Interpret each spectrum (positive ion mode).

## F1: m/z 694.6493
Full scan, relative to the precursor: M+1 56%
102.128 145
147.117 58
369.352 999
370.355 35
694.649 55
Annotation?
Ion formula C47H84NO2+; adduct and structure open. Likely class: Steroids and steroid derivatives. Retention 744 s. Collision energy 21.
Peak formulas, by exact mass: 694.649 precursor | 369.352 C27H45+ | 147.117 C11H15+

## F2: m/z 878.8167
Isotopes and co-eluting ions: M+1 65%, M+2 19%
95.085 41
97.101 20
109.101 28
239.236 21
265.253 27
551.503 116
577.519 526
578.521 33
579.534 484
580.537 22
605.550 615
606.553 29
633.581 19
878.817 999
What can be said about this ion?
Level 3: TG 52:1 | C55H104O6 | [M+NH4]+. Retention 755 s. Collision energy 21.
Peak formulas, by exact mass: 878.817 precursor | 605.550 C39H73O4+ | 579.534 C37H71O4+ | 577.519 C37H69O4+ | 551.503 C35H67O4+ | 265.253 C18H33O+ | 109.101 C8H13+ | 95.085 C7H11+

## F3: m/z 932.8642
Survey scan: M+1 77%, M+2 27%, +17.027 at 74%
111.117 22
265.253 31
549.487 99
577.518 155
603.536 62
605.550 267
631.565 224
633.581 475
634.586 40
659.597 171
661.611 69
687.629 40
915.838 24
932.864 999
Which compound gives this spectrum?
Level 3: TG 56:2 | C59H110O6 | [M+NH4]+. Only the total of carbons and double bonds is known. Retention 784 s. Collision energy 21.
Peak formulas, by exact mass: 932.864 precursor | 915.838 C59H111O6+ | 687.629 C45H83O4+ | 659.597 C43H79O4+ | 633.581 C41H77O4+ | 631.565 C41H75O4+ | 605.550 C39H73O4+ | 603.536 C39H71O4+ | 577.518 C37H69O4+ | 549.487 C35H65O4+ | 265.253 C18H33O+ | 111.117 C8H15+

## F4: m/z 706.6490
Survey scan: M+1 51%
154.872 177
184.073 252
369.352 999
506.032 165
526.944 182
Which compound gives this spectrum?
cholesteryl ester; CE 21:3; C48H80O2; [M+NH4]+. Retention 743 s. Collision energy 21.
Peak formulas, by exact mass: 369.352 C27H45+

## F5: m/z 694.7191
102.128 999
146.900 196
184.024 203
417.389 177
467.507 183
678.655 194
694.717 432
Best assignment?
Not annotated. Retention 798 s. Collision energy 21.

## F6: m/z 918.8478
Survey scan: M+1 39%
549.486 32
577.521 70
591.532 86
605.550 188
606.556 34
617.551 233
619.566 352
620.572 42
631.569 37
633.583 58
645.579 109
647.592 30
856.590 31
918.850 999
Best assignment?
triacylglycerol; TG 55:2; C58H108O6; [M+NH4]+. Retention 774 s. Collision energy 21.
Peak formulas, by exact mass: 918.850 precursor | 633.583 C41H77O4+ | 619.566 C40H75O4+ | 617.551 C40H73O4+ | 605.550 C39H73O4+ | 549.486 C35H65O4+

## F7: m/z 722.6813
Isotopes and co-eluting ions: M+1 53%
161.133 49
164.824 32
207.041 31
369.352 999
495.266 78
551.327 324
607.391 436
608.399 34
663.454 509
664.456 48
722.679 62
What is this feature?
cholesteryl ester; CE 22:2; C49H84O2; [M+NH4]+. The chain is known only by its carbons and double bonds. Retention 773 s. Collision energy 21.
Peak formulas, by exact mass: 722.679 precursor | 369.352 C27H45+ | 161.133 C12H17+

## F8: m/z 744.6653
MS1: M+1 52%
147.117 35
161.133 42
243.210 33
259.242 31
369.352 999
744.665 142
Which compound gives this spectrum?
[M+NH4]+ of CE 24:5, C51H82O2 (rule-based lipid annotation). Double-bond position and branching are not determined. Retention 743 s. Collision energy 21.
Peak formulas, by exact mass: 744.665 precursor | 369.352 C27H45+ | 161.133 C12H17+

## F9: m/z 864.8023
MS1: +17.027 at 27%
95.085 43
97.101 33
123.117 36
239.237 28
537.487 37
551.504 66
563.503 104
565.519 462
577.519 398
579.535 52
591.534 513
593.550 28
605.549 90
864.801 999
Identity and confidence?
[M+NH4]+ of TG 51:1, C54H102O6 (rule-based lipid annotation). Sum composition; the individual chains are not resolved. Retention 742 s. Collision energy 21.
Peak formulas, by exact mass: 864.801 precursor | 605.549 C39H73O4+ | 593.550 C38H73O4+ | 591.534 C38H71O4+ | 579.535 C37H71O4+ | 577.519 C37H69O4+ | 565.519 C36H69O4+ | 563.503 C36H67O4+ | 551.504 C35H67O4+ | 537.487 C34H65O4+ | 239.237 C16H31O+ | 123.117 C9H15+ | 97.101 C7H13+ | 95.085 C7H11+

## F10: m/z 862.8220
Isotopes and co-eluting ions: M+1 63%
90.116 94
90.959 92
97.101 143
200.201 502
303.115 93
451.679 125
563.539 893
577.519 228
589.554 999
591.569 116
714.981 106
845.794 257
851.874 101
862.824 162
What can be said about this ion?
Ion formula C55H108NO5+; adduct and structure open. Retention 774 s. Collision energy 21.
Peak formulas, by exact mass: 862.824 precursor | 845.794 C55H105O5+ | 589.554 C39H73O3+ | 577.519 C37H69O4+ | 563.539 C37H71O3+ | 200.201 C12H26NO+ | 97.101 C7H13+

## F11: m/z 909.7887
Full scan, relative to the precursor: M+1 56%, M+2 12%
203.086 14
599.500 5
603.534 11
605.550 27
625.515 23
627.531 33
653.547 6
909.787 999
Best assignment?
Best ion formula, uncertain: C57H106NaO6+. Retention 762 s. Collision energy 21.
Peak formulas, by exact mass: 909.787 precursor | 653.547 C41H74NaO4+ | 627.531 C39H72NaO4+ | 625.515 C39H70NaO4+ | 605.550 C39H73O4+ | 603.534 C39H71O4+ | 599.500 C37H68NaO4+ | 203.086 C16H11+

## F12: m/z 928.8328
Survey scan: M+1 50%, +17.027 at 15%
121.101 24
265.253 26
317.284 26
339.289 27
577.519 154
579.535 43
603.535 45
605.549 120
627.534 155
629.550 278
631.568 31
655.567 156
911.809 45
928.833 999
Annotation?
triacylglycerol; TG 56:4; C59H106O6; [M+NH4]+. Only the total of carbons and double bonds is known. Retention 756 s. Collision energy 21.
Peak formulas, by exact mass: 928.833 precursor | 655.567 C43H75O4+ | 631.568 C41H75O4+ | 629.550 C41H73O4+ | 627.534 C41H71O4+ | 605.549 C39H73O4+ | 603.535 C39H71O4+ | 579.535 C37H71O4+ | 577.519 C37H69O4+ | 339.289 C21H39O3+ | 317.284 C22H37O+ | 265.253 C18H33O+ | 121.101 C9H13+

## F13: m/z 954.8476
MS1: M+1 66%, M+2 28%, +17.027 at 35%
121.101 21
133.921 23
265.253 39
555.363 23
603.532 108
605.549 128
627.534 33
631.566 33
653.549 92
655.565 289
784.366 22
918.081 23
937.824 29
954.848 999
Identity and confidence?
[M+NH4]+ of TG 58:5, C61H108O6 (rule-based lipid annotation). Retention 761 s. Collision energy 21.
Peak formulas, by exact mass: 954.848 precursor | 937.824 C61H109O6+ | 655.565 C43H75O4+ | 653.549 C43H73O4+ | 631.566 C41H75O4+ | 627.534 C41H71O4+ | 605.549 C39H73O4+ | 265.253 C18H33O+ | 121.101 C9H13+

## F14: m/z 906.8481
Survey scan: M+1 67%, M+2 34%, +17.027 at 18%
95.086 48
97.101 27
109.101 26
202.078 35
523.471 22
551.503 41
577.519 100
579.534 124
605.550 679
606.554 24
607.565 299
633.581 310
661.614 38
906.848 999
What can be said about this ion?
Level 3: TG 54:1 | C57H108O6 | [M+NH4]+. Only the total of carbons and double bonds is known. Retention 780 s. Collision energy 21.
Peak formulas, by exact mass: 906.848 precursor | 661.614 C43H81O4+ | 633.581 C41H77O4+ | 607.565 C39H75O4+ | 605.550 C39H73O4+ | 579.534 C37H71O4+ | 577.519 C37H69O4+ | 551.503 C35H67O4+ | 95.086 C7H11+

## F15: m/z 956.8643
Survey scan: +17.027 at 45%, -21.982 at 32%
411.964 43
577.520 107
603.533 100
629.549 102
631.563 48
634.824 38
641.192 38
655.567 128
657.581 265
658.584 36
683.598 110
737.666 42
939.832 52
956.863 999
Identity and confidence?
Lipid: TG 58:4 (C61H110O6, [M+NH4]+). Retention 776 s. Collision energy 21.
Peak formulas, by exact mass: 956.863 precursor | 737.666 C46H89O6+ | 683.598 C45H79O4+ | 657.581 C43H77O4+ | 655.567 C43H75O4+ | 629.549 C41H73O4+ | 603.533 C39H71O4+ | 577.520 C37H69O4+

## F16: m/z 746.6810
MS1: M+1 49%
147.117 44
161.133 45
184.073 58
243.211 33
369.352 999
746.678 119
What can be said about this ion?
Level 3: CE 24:4 | C51H84O2 | [M+NH4]+. The chain is known only by its carbons and double bonds. Retention 762 s. Collision energy 21.
Peak formulas, by exact mass: 746.678 precursor | 369.352 C27H45+ | 161.133 C12H17+ | 147.117 C11H15+

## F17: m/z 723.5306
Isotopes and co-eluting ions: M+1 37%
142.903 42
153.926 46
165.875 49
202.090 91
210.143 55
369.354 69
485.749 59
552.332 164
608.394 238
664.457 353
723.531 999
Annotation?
Unassigned. Retention 795 s. Collision energy 21.

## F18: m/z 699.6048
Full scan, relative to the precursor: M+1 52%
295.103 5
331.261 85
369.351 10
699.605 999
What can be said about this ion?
Lipid CE 20:2 (C47H80O2, [M+Na]+); chains and positions are not fixed. Retention 746 s. Collision energy 21.
Peak formulas, by exact mass: 699.605 precursor | 369.351 C27H45+ | 331.261 C20H36NaO2+

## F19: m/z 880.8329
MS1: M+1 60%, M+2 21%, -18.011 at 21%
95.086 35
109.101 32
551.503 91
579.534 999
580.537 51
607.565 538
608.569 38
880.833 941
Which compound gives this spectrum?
[M+NH4]+ of TG 52:0, C55H106O6 (rule-based lipid annotation). Retention 776 s. Collision energy 21.
Peak formulas, by exact mass: 880.833 precursor | 607.565 C39H75O4+ | 579.534 C37H71O4+ | 551.503 C35H67O4+

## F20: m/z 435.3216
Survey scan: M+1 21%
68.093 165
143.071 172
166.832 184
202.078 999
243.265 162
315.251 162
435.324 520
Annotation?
Unknown. Retention 778 s. Collision energy 21.

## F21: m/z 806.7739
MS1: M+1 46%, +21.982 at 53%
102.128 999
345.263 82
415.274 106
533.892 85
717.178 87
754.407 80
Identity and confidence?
Unassigned. Retention 773 s. Collision energy 21.

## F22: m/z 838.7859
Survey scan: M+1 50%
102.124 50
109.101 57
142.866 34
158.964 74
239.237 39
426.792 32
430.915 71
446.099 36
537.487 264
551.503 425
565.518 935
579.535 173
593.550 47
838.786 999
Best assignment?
triacylglycerol; TG 49:0; C52H100O6; [M+NH4]+. Only the total of carbons and double bonds is known. Retention 742 s. Collision energy 21.
Peak formulas, by exact mass: 838.786 precursor | 593.550 C38H73O4+ | 579.535 C37H71O4+ | 565.518 C36H69O4+ | 551.503 C35H67O4+ | 537.487 C34H65O4+ | 239.237 C16H31O+ | 109.101 C8H13+

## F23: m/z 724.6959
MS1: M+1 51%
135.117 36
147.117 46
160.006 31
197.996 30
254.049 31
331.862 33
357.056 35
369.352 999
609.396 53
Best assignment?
[M+NH4]+ of CE 22:1, C49H86O2 (rule-based lipid annotation). Retention 793 s. Collision energy 21.
Peak formulas, by exact mass: 369.352 C27H45+ | 147.117 C11H15+

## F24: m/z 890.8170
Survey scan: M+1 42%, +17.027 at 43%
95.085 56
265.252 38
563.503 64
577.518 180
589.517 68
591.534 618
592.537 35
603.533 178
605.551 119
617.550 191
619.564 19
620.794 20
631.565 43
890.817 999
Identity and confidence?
[M+NH4]+ of TG 53:2, C56H104O6 (rule-based lipid annotation). Only the total of carbons and double bonds is known. Retention 748 s. Collision energy 21.
Peak formulas, by exact mass: 890.817 precursor | 631.565 C41H75O4+ | 617.550 C40H73O4+ | 605.551 C39H73O4+ | 603.533 C39H71O4+ | 591.534 C38H71O4+ | 577.518 C37H69O4+ | 563.503 C36H67O4+ | 265.252 C18H33O+ | 95.085 C7H11+

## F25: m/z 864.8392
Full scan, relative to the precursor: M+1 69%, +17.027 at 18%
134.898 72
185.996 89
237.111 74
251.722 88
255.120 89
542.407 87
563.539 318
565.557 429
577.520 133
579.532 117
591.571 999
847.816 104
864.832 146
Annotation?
Best ion formula, uncertain: C55H110NO5+. Retention 792 s. Collision energy 21.
Peak formulas, by exact mass: 864.832 precursor | 591.571 C39H75O3+ | 565.557 C37H73O3+ | 563.539 C37H71O3+

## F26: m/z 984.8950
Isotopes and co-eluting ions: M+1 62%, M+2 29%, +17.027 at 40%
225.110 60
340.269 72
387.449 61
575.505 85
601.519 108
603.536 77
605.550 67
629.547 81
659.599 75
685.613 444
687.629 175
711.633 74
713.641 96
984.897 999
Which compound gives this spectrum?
triacylglycerol; TG 60:4; C63H114O6; [M+NH4]+. Only the total of carbons and double bonds is known. Retention 798 s. Collision energy 21.
Peak formulas, by exact mass: 984.897 precursor | 687.629 C45H83O4+ | 685.613 C45H81O4+ | 659.599 C43H79O4+ | 605.550 C39H73O4+ | 603.536 C39H71O4+ | 601.519 C39H69O4+

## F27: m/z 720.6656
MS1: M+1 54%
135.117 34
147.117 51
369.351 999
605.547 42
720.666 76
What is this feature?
Level 3: CE 22:3 | C49H82O2 | [M+NH4]+. The chain is known only by its carbons and double bonds. Retention 753 s. Collision energy 21.
Peak formulas, by exact mass: 720.666 precursor | 369.351 C27H45+ | 147.117 C11H15+

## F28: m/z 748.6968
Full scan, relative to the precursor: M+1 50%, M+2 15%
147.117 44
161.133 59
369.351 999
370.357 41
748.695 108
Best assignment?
[M+NH4]+ of CE 24:3, C51H86O2 (rule-based lipid annotation). Retention 781 s. Collision energy 21.
Peak formulas, by exact mass: 748.695 precursor | 369.351 C27H45+ | 161.133 C12H17+ | 147.117 C11H15+

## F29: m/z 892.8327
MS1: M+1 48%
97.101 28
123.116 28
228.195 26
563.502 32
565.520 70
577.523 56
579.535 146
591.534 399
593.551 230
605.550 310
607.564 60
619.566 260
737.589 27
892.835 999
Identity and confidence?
triacylglycerol; TG 53:1; C56H106O6; [M+NH4]+. Sum composition; the individual chains are not resolved. Retention 770 s. Collision energy 21.
Peak formulas, by exact mass: 892.835 precursor | 619.566 C40H75O4+ | 605.550 C39H73O4+ | 593.551 C38H73O4+ | 591.534 C38H71O4+ | 579.535 C37H71O4+ | 565.520 C36H69O4+ | 563.502 C36H67O4+ | 228.195 C13H26NO2+ | 123.116 C9H15+ | 97.101 C7H13+

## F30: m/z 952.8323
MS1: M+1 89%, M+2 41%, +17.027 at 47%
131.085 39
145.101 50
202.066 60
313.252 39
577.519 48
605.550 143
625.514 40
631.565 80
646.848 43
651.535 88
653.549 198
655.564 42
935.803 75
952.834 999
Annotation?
triacylglycerol; TG 58:6; C61H106O6; [M+NH4]+. Retention 747 s. Collision energy 21.
Peak formulas, by exact mass: 952.834 precursor | 655.564 C43H75O4+ | 653.549 C43H73O4+ | 651.535 C43H71O4+ | 631.565 C41H75O4+ | 605.550 C39H73O4+ | 577.519 C37H69O4+ | 313.252 C22H33O+ | 145.101 C11H13+ | 131.085 C10H11+

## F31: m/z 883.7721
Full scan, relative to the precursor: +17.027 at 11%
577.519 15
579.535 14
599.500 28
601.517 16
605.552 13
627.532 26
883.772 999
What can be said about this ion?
C55H104NaO6+; most likely C55H104O6 as [M+Na]+. No structure assigned. Retention 758 s. Collision energy 21.
Peak formulas, by exact mass: 883.772 precursor | 627.532 C39H72NaO4+ | 601.517 C37H70NaO4+ | 599.500 C37H68NaO4+ | 579.535 C37H71O4+ | 577.519 C37H69O4+

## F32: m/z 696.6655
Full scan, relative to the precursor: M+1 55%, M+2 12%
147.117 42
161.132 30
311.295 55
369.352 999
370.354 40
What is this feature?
[M+NH4]+ of CE 20:1, C47H82O2 (rule-based lipid annotation). Double-bond position and branching are not determined. Retention 765 s. Collision energy 21.
Peak formulas, by exact mass: 369.352 C27H45+ | 311.295 C20H39O2+ | 147.117 C11H15+

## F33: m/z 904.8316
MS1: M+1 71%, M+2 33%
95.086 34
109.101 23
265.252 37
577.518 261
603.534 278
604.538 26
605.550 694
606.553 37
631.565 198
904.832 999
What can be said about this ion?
triacylglycerol; TG 54:2; C57H106O6; [M+NH4]+. Retention 759 s. Collision energy 21.
Peak formulas, by exact mass: 904.832 precursor | 631.565 C41H75O4+ | 605.550 C39H73O4+ | 603.534 C39H71O4+ | 577.518 C37H69O4+ | 265.252 C18H33O+ | 95.086 C7H11+

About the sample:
Sample origin: Homo sapiens; human cytomegalovirus
Mass spectrometer: Thermo Orbitrap Exploris 240
Method: positive mode, reversed phase C18
Strain: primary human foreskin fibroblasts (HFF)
Time: 72 hours post infection
Treatment: HCMV infection with vehicle (water)
Material: cultured primary fibroblast cells
Run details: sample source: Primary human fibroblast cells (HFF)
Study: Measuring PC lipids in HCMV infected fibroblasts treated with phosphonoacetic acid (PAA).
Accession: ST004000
